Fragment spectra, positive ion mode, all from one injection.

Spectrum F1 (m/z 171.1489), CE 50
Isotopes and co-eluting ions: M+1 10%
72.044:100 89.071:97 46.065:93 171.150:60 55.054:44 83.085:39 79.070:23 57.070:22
[M+H]+ of C9H18N2O: 3-Cyclohexyl-1,1-dimethylurea, CN(C)C(=O)NC1CCCCC1. Confidence 0.92. RT 1.8 min.
Fragment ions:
- 46.065 C2H8N+
- 55.054 C4H7+
- 57.070 C4H9+
- 72.044 C3H6NO+
- 83.085 C6H11+ (piece *C1CCCCC1)
- 89.071 C3H9N2O+
- 171.150 C9H19N2O+ (precursor)
Structure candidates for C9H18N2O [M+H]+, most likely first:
- 3-Cyclohexyl-1,1-dimethylurea, CN(C)C(=O)NC1CCCCC1, p=92%
- not listed, p=8%

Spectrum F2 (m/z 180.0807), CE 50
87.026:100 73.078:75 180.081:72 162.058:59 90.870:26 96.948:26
Not annotated. RT 1.8 min.

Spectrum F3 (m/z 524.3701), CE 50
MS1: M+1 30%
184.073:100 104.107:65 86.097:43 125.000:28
Ion formula C26H55NO7P+; adduct and structure open. Confidence 1.00. RT 1.8 min.
Fragment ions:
- 86.097 C5H12N+
- 104.107 C5H14NO+
- 125.000 C2H6O4P+
- 184.073 C5H15NO4P+

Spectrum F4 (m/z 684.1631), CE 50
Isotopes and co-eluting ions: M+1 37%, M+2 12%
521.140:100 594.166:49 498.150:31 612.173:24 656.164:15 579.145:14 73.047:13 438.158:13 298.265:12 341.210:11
No annotation. RT 1.8 min.

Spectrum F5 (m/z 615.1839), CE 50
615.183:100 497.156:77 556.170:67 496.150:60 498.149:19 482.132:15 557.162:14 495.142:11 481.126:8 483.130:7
Unknown. RT 1.8 min.

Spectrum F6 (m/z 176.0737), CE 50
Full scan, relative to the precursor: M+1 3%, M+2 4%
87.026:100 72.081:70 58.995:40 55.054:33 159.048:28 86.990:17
Ion C7H14NO2S+, likely [M+H]+ of C7H13NO2S; structure open. Likely class: Carboxylic acids and derivatives. Confidence 0.97. RT 1.8 min.
Fragment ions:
- 55.054 C4H7+
- 58.995 C2H3S+
- 72.081 C4H10N+
- 86.990 C3H3OS+
- 87.026 C4H7S+
Structure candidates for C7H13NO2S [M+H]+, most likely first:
- 2-propyl-1,3-thiazolidine-4-carboxylic acid, CCCC1NC(C(=O)O)CS1, p=14%
- 2-propan-2-yl-1,3-thiazolidine-4-carboxylic acid, CC(C)C1NC(C(=O)O)CS1, p=8%
- not listed, p=78%

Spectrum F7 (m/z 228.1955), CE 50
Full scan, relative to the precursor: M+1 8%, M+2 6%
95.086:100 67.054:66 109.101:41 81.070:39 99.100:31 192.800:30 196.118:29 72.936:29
Ion formula C13H26NO2+; adduct and structure open. Confidence 1.00. RT 1.8 min.
Fragment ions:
- 67.054 C5H7+
- 81.070 C6H9+
- 95.086 C7H11+
- 109.101 C8H13+

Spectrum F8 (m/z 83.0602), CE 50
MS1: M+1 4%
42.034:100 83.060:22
Ion formula C4H7N2+; adduct and structure open. Confidence 0.99. RT 1.9 min.
Fragment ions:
- 42.034 C2H4N+
- 83.060 C4H7N2+ (precursor)

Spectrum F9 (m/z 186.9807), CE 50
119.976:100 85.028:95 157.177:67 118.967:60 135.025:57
No confident match or formula. RT 1.9 min.

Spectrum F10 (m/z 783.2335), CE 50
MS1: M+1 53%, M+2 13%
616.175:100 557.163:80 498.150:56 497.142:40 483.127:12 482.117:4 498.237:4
Not annotated. RT 1.9 min.

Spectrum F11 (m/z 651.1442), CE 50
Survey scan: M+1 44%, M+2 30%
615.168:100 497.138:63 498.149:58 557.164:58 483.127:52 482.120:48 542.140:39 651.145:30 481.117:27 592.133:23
No confident match or formula. RT 1.9 min.

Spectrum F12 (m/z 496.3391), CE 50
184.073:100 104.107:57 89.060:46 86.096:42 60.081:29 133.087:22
Ion formula C24H51NO7P+; adduct and structure open. Confidence 0.99. RT 1.9 min.
Fragment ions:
- 60.081 C3H10N+
- 86.096 C5H12N+
- 104.107 C5H14NO+
- 184.073 C5H15NO4P+

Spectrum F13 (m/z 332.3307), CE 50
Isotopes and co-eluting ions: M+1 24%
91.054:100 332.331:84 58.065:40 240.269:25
Benzyl-dimethyl-tetradecylammonium, CCCCCCCCCCCCCC[N+](C)(C)Cc1ccccc1 or a close isomer (C23H42N, [M]+). Confidence 0.97. RT 1.9 min.
Fragment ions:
- 58.065 C3H8N+
- 91.054 C7H7+
- 240.269 C16H34N+
- 332.331 C23H42N+ (precursor)
Structure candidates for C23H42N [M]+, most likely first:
- Benzyl-dimethyl-tetradecylammonium, CCCCCCCCCCCCCC[N+](C)(C)Cc1ccccc1, p=97%
- not listed, p=3%

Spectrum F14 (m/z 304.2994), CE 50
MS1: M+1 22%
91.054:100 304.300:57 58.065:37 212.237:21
Ion formula C21H38N+; adduct and structure open. Likely class: Benzene and substituted derivatives. Confidence 1.00. RT 1.9 min.
Fragment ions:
- 58.065 C3H8N+
- 91.054 C7H7+
- 212.237 C14H30N+
- 304.300 C21H38N+ (precursor)

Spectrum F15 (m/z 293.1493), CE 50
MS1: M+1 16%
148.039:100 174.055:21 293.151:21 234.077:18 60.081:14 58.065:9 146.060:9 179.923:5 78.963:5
Ion formula C15H21N2O4+; adduct and structure open. Confidence 0.98. RT 1.9 min.
Fragment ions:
- 58.065 C3H8N+
- 60.081 C3H10N+
- 146.060 C9H8NO+
- 148.039 C8H6NO2+
- 174.055 C10H8NO2+
- 234.077 C12H12NO4+
- 293.151 C15H21N2O4+ (precursor)

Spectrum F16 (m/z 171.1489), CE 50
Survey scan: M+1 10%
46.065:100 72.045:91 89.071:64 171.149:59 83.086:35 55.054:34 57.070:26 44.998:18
[M+H]+ of C9H18N2O: 3-Cyclohexyl-1,1-dimethylurea, CN(C)C(=O)NC1CCCCC1. Likely class: Organic carbonic acids and derivatives. Confidence 0.92. RT 1.9 min.
Fragment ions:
- 46.065 C2H8N+
- 55.054 C4H7+
- 57.070 C4H9+
- 72.045 C3H6NO+
- 83.086 C6H11+ (piece *C1CCCCC1)
- 89.071 C3H9N2O+
- 171.149 C9H19N2O+ (precursor)
Structure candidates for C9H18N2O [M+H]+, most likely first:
- 3-Cyclohexyl-1,1-dimethylurea, CN(C)C(=O)NC1CCCCC1, p=92%
- not listed, p=8%

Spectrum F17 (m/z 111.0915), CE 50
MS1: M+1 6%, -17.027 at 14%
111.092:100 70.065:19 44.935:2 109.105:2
Ion formula C6H11N2+; adduct and structure open. Confidence 0.99. RT 1.9 min.
Fragment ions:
- 70.065 C4H8N+
- 111.092 C6H11N2+ (precursor)

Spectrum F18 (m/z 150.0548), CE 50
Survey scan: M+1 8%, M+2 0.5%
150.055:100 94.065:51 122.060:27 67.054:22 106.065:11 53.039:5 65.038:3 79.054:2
Ion formula C8H8NO2+; adduct and structure open. Confidence 1.00. RT 1.9 min.
Fragment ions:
- 53.039 C4H5+
- 65.038 C5H5+
- 67.054 C5H7+
- 94.065 C6H8N+
- 106.065 C7H8N+
- 122.060 C7H8NO+
- 150.055 C8H8NO2+ (precursor)

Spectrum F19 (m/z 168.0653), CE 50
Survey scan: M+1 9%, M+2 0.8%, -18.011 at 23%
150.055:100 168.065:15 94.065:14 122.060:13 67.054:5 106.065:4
Ion C8H10NO3+, likely [M+H]+ of C8H9NO3; structure open. Confidence 1.00. RT 1.9 min.
Fragment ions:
- 67.054 C5H7+
- 94.065 C6H8N+
- 106.065 C7H8N+
- 122.060 C7H8NO+
- 150.055 C8H8NO2+
- 168.065 C8H10NO3+ (precursor)
Structure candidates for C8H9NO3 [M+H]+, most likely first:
- Pyridoxal, Cc1ncc(CO)c(C=O)c1O, p=15%
- not listed, p=85%

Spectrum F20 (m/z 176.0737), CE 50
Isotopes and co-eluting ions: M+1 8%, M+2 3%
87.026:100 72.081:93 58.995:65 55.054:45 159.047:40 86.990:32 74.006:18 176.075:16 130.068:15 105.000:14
Ion C7H14NO2S+, likely [M+H]+ of C7H13NO2S; structure open. Confidence 0.97. RT 1.9 min.
Fragment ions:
- 55.054 C4H7+
- 58.995 C2H3S+
- 72.081 C4H10N+
- 74.006 C2H4NS+
- 86.990 C3H3OS+
- 87.026 C4H7S+
- 105.000 C3H5O2S+
- 130.068 C6H12NS+
- 159.047 C7H11O2S+
- 176.075 C7H14NO2S+ (precursor)
Structure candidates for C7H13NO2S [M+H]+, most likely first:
- 2-propyl-1,3-thiazolidine-4-carboxylic acid, CCCC1NC(C(=O)O)CS1, p=42%
- 2-propan-2-yl-1,3-thiazolidine-4-carboxylic acid, CC(C)C1NC(C(=O)O)CS1, p=15%
- not listed, p=43%

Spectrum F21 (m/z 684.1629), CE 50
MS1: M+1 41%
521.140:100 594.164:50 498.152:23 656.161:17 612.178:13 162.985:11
Unassigned. RT 1.9 min.

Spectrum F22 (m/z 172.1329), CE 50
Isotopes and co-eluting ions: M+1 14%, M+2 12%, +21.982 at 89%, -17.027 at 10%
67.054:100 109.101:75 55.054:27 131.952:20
Ion formula C9H18NO2+; adduct and structure open. Confidence 1.00. RT 1.9 min.
Fragment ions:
- 55.054 C4H7+
- 67.054 C5H7+
- 109.101 C8H13+

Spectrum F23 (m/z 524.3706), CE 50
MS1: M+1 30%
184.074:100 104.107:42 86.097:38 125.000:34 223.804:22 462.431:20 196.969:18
Level 3: LPC 18:0 | C26H54NO7P | [M+H]+. RT 1.9 min.
Fragment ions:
- 86.097 C5H12N+
- 104.107 C5H14NO+
- 125.000 C2H6O4P+

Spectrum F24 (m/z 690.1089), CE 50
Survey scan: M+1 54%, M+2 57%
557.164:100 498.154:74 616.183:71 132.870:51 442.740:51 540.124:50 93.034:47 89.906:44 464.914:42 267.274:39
Unknown. RT 1.9 min.

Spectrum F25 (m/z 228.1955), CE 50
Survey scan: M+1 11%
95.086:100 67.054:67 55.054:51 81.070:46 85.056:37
Ion formula C13H26NO2+; adduct and structure open. Confidence 1.00. RT 1.9 min.
Fragment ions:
- 55.054 C4H7+
- 67.054 C5H7+
- 81.070 C6H9+
- 95.086 C7H11+

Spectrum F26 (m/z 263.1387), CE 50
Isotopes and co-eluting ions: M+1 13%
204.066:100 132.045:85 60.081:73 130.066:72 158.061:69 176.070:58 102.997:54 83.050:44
Ion formula C14H19N2O3+; adduct and structure open. Confidence 1.00. RT 1.9 min.
Fragment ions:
- 60.081 C3H10N+
- 83.050 C5H7O+
- 130.066 C9H8N+
- 132.045 C8H6NO+
- 158.061 C10H8NO+
- 176.070 C10H10NO2+
- 204.066 C11H10NO3+
Structure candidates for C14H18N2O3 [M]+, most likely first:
- C[N+](C)(C)C(Cc1c[nH]c2ccc(O)cc12)C(=O)[O-], p=30%
- not listed, p=70%

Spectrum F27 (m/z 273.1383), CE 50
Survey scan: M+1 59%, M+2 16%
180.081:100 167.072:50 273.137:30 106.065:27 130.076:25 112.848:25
No annotation. RT 1.9 min.

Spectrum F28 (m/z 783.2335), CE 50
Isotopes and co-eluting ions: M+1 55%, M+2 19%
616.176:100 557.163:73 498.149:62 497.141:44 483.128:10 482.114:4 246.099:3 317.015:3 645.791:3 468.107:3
Not annotated. RT 1.9 min.

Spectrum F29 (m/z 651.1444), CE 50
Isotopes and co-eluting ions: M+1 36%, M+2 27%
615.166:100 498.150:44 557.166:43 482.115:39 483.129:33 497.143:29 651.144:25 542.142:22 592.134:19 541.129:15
Not annotated. RT 1.9 min.

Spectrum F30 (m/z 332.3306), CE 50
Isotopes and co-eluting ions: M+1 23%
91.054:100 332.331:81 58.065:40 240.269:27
Ion formula C23H42N+; adduct and structure open. Confidence 1.00. RT 2.0 min.
Fragment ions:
- 58.065 C3H8N+
- 91.054 C7H7+
- 240.269 C16H34N+
- 332.331 C23H42N+ (precursor)

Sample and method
Source: Homo sapiens (uninfected)
Mass spectrometer: Thermo Orbitrap Exploris 240
Sample: dose: 41 µM; health: uninfected; time: 8 h; material: red blood cells; chromatography: HILIC; Atlantis Premier BEH Z-HILIC (100 x 2.1mm, 1.7um)
Dataset: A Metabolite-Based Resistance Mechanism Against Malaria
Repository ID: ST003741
